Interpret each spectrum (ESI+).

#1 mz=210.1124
# ≤ 25 %
55.0546 [C4H7+ loss of C7H9NO3] 182.0671 121.0642 [C8H9O+ loss of C3H7NO2] 84.0809 [C5H10N+ loss of C6H6O3] 70.0655 [C4H8N+ loss of C7H8O3] 204.2275 164.0705 [C9H10NO2+ loss of C2H6O] 96.0442 [C5H6NO+ loss of C6H10O2]
# > 25 %
210.1113 [C11H16NO3+ precursor] 110.0599 [C6H8NO+ loss of C5H8O2] 101.0594 [C5H9O2+ loss of C6H7NO]
Annotation: The ion is C11H16NO3+. Retention 32 s.
Chance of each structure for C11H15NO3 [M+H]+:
5-(4-methyl-2-oxo-1-pyridinyl)pentanoic acid, Cc1ccn(CCCCC(=O)O)c(=O)c1: 0.06
5-(3-methyl-2-oxo-1-pyridinyl)pentanoic acid, Cc1cccn(CCCCC(=O)O)c1=O: 0.04
not listed: 0.90

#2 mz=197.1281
# ≤ 25 %
86.0966 [C5H12N+ loss of C5H5NO2] 97.0763 [C5H9N2+ loss of C5H8O2] 84.0447 [C4H6NO+ loss of C6H11NO] 97.0479 87.0441 [C4H7O2+ loss of C6H10N2] 138.1284 [C9H16N+ loss of CHNO2]
# > 25 %
197.1279 [C10H17N2O2+ precursor] 96.0443 [C5H6NO+ loss of C5H11NO]
Annotation: The ion is C10H17N2O2+. Retention 33 s.

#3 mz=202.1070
# ≤ 25 %
112.1121 [C7H14N+ loss of C2H2O4] 129.1385 98.0236 [C4H4NO2+ loss of C5H12O2] 100.0391 [C4H6NO2+ loss of C5H10O2] 84.0808 [C5H10N+ loss of C4H6O4] 156.1377 160.0968 [C7H14NO3+ loss of C2H2O] 72.0810 [C4H10N+ loss of C5H6O4] 173.1285 73.0283 [C3H5O2+ loss of C6H11NO2] 72.0446 [C3H6NO+ loss of C6H10O3] 70.0652 [C4H8N+ loss of C5H8O4] 69.0701 [C5H9+ loss of C4H7NO4] 95.0491 [C6H7O+ loss of C3H9NO3] 87.0553 156.1016 [C8H14NO2+ loss of CH2O2] 142.1232 146.0812 [C6H12NO3+ loss of C3H4O] 99.1305 67.0545 [C5H7+ loss of C4H9NO4]
# > 25 %
202.1069 [C9H16NO4+ precursor] 184.0968 [C9H14NO3+ loss of H2O] 124.0754 [C7H10NO+ loss of C2H6O3] 142.0860 [C7H12NO2+ loss of C2H4O2] 86.0963 [C5H12N+ loss of C4H4O4] 116.0340 [C4H6NO3+ loss of C5H10O]
Annotation: The ion is C9H16NO4+. Retention 34 s.

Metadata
Species: Rattus norvegicus
Acquired on: Q Exactive
Setting: site MI
Extract: 50% MeOH
Method: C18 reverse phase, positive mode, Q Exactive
Material: cecum
Project: CMI - SEED - Cecum Metabolomics
